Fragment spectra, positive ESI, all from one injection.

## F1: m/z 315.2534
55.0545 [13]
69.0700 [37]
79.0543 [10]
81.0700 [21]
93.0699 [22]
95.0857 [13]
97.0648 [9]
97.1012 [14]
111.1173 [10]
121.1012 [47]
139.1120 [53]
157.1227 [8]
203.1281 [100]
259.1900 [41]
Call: Dibutyl sebacate, C18H34O4, [M+H]+, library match (level 2). SMILES C(CCC)OC(=O)CCCCCCCCC(=O)OCCCC. RT 5.1 min.
Peak formulas, by exact mass: 259.1900: C14H27O4+ from *OC(=O)CCCCCCCCC(=O)OCCCC; 203.1281: C10H19O4+ loss of C8H16; 157.1227: C9H17O2+ from *CCCCC(=O)OCCCC; 139.1120: C9H15O+ loss of C9H20O3; 121.1012: C9H13+ loss of C9H22O4; 111.1173: C8H15+; 97.1012: C7H13+; 97.0648: C6H9O+; 95.0857: C7H11+; 93.0699: C7H9+; 81.0700: C6H9+; 79.0543: C6H7+; 69.0700: C5H9+; 55.0545: C4H7+

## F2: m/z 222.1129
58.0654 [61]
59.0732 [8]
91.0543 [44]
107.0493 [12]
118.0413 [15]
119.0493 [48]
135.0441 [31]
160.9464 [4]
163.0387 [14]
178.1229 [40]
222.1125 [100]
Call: Composition C12H16NO3+; not identified further. RT 5.2 min.
Peak formulas, by exact mass: 222.1125: precursor; 178.1229: C11H16NO+ loss of CO2; 163.0387: C9H7O3+ loss of C3H9N; 135.0441: C8H7O2+ loss of C4H9NO; 119.0493: C8H7O+ loss of C4H9NO2; 118.0413: C8H6O+•; 107.0493: C7H7O+ loss of C5H9NO2; 91.0543: C7H7+ loss of C5H9NO3; 58.0654: C3H8N+ loss of C9H8O3

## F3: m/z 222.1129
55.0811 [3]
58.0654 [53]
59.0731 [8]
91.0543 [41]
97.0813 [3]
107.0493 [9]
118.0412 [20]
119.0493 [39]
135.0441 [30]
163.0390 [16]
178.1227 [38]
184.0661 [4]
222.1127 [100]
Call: Composition C12H16NO3+; not identified further. RT 5.0 min.
Peak formulas, by exact mass: 222.1127: precursor; 178.1227: C11H16NO+ loss of CO2; 163.0390: C9H7O3+ loss of C3H9N; 135.0441: C8H7O2+ loss of C4H9NO; 119.0493: C8H7O+ loss of C4H9NO2; 118.0412: C8H6O+•; 107.0493: C7H7O+ loss of C5H9NO2; 91.0543: C7H7+ loss of C5H9NO3; 58.0654: C3H8N+ loss of C9H8O3

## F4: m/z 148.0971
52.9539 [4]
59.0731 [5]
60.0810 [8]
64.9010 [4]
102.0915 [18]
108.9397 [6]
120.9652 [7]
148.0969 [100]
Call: Composition C6H14NO3+; not identified further. RT 5.2 min.
Peak formulas, by exact mass: 148.0969: precursor; 102.0915: C5H12NO+ loss of CH2O2; 60.0810: C3H10N+ loss of C3H4O3

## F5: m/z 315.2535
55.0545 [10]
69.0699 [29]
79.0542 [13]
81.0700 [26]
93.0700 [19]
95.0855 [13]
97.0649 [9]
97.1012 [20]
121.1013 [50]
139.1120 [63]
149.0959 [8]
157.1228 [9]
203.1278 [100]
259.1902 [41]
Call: [M+H]+, C18H34O4, CCCCOC(=O)CCCCCCCCC(=O)OCCCC, Dibutyl sebacate [level 2]. RT 5.0 min.
Peak formulas, by exact mass: 259.1902: C14H27O4+ from *OC(=O)CCCCCCCCC(=O)OCCCC; 203.1278: C10H19O4+ loss of C8H16; 157.1228: C9H17O2+ from *CCCCC(=O)OCCCC; 149.0959: C10H13O+ loss of C8H22O3; 139.1120: C9H15O+ loss of C9H20O3; 121.1013: C9H13+ loss of C9H22O4; 97.1012: C7H13+; 97.0649: C6H9O+; 95.0855: C7H11+; 93.0700: C7H9+; 81.0700: C6H9+; 79.0542: C6H7+; 69.0699: C5H9+; 55.0545: C4H7+

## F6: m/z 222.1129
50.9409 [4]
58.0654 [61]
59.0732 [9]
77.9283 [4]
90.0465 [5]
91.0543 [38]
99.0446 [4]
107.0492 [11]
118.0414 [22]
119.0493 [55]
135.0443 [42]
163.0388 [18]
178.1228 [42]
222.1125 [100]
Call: Composition C12H16NO3+; not identified further. RT 5.1 min.
Peak formulas, by exact mass: 222.1125: precursor; 178.1228: C11H16NO+ loss of CO2; 163.0388: C9H7O3+ loss of C3H9N; 135.0443: C8H7O2+ loss of C4H9NO; 119.0493: C8H7O+ loss of C4H9NO2; 118.0414: C8H6O+•; 107.0492: C7H7O+ loss of C5H9NO2; 99.0446: C5H7O2+ loss of C7H9NO; 91.0543: C7H7+ loss of C5H9NO3; 58.0654: C3H8N+ loss of C9H8O3

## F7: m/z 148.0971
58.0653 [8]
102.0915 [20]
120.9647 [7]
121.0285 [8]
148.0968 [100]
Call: Composition C6H14NO3+; not identified further. RT 5.0 min.
Peak formulas, by exact mass: 148.0968: precursor; 102.0915: C5H12NO+ loss of CH2O2; 58.0653: C3H8N+ loss of C3H6O3

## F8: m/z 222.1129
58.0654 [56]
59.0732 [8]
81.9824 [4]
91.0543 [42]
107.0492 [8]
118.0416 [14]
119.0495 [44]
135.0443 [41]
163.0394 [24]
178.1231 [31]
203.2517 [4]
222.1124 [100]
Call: Composition C12H16NO3+; not identified further. RT 5.0 min.
Peak formulas, by exact mass: 222.1124: precursor; 178.1231: C11H16NO+ loss of CO2; 163.0394: C9H7O3+ loss of C3H9N; 135.0443: C8H7O2+ loss of C4H9NO; 119.0495: C8H7O+ loss of C4H9NO2; 118.0416: C8H6O+•; 107.0492: C7H7O+ loss of C5H9NO2; 91.0543: C7H7+ loss of C5H9NO3; 58.0654: C3H8N+ loss of C9H8O3

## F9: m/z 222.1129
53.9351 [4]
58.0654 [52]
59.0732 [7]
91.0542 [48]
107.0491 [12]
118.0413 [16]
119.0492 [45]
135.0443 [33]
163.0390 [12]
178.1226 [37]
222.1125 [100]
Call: Composition C12H16NO3+; not identified further. RT 5.2 min.
Peak formulas, by exact mass: 222.1125: precursor; 178.1226: C11H16NO+ loss of CO2; 163.0390: C9H7O3+ loss of C3H9N; 135.0443: C8H7O2+ loss of C4H9NO; 119.0492: C8H7O+ loss of C4H9NO2; 118.0413: C8H6O+•; 107.0491: C7H7O+ loss of C5H9NO2; 91.0542: C7H7+ loss of C5H9NO3; 58.0654: C3H8N+ loss of C9H8O3

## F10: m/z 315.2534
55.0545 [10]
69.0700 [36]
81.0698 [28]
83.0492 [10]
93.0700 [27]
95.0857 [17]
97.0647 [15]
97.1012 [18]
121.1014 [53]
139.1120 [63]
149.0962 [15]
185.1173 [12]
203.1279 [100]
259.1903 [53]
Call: C18H34O4, seen as [M+H]+. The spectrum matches Dibutyl sebacate, CCCCOC(=O)CCCCCCCCC(=O)OCCCC (MSI level 2). RT 5.1 min.
Peak formulas, by exact mass: 259.1903: C14H27O4+ from *OC(=O)CCCCCCCCC(=O)OCCCC; 203.1279: C10H19O4+ loss of C8H16; 185.1173: C10H17O3+ loss of C8H18O; 149.0962: C10H13O+ loss of C8H22O3; 139.1120: C9H15O+ loss of C9H20O3; 121.1014: C9H13+ loss of C9H22O4; 97.1012: C7H13+; 97.0647: C6H9O+; 95.0857: C7H11+; 93.0700: C7H9+; 83.0492: C5H7O+; 81.0698: C6H9+; 69.0700: C5H9+; 55.0545: C4H7+

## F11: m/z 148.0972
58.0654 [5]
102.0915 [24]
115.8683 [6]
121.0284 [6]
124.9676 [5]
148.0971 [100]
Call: Composition C6H14NO3+; not identified further. Likely class: Carboxylic acids and derivatives. RT 5.2 min.
Peak formulas, by exact mass: 148.0971: precursor; 102.0915: C5H12NO+ loss of CH2O2; 58.0654: C3H8N+ loss of C3H6O3

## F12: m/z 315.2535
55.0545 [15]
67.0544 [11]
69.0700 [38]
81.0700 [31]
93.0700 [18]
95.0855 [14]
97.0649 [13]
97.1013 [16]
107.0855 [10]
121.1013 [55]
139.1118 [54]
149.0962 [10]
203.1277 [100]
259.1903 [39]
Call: [M+H]+ of Dibutyl sebacate (C18H34O4); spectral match. CCCCOC(=O)CCCCCCCCC(=O)OCCCC. RT 5.2 min.
Peak formulas, by exact mass: 259.1903: C14H27O4+ from *OC(=O)CCCCCCCCC(=O)OCCCC; 203.1277: C10H19O4+ loss of C8H16; 149.0962: C10H13O+ loss of C8H22O3; 139.1118: C9H15O+ loss of C9H20O3; 121.1013: C9H13+ loss of C9H22O4; 107.0855: C8H11+; 97.1013: C7H13+; 97.0649: C6H9O+; 95.0855: C7H11+; 93.0700: C7H9+; 81.0700: C6H9+; 69.0700: C5H9+; 67.0544: C5H7+; 55.0545: C4H7+

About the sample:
Organism or sample type: Homo sapiens
Acquired on: Q Exactive
Clinical group: cystic fibrosis
Treatment: after Trikafta
Title: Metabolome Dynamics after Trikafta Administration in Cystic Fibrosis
Tags: Cystic fibrosis, TRIKAFTA
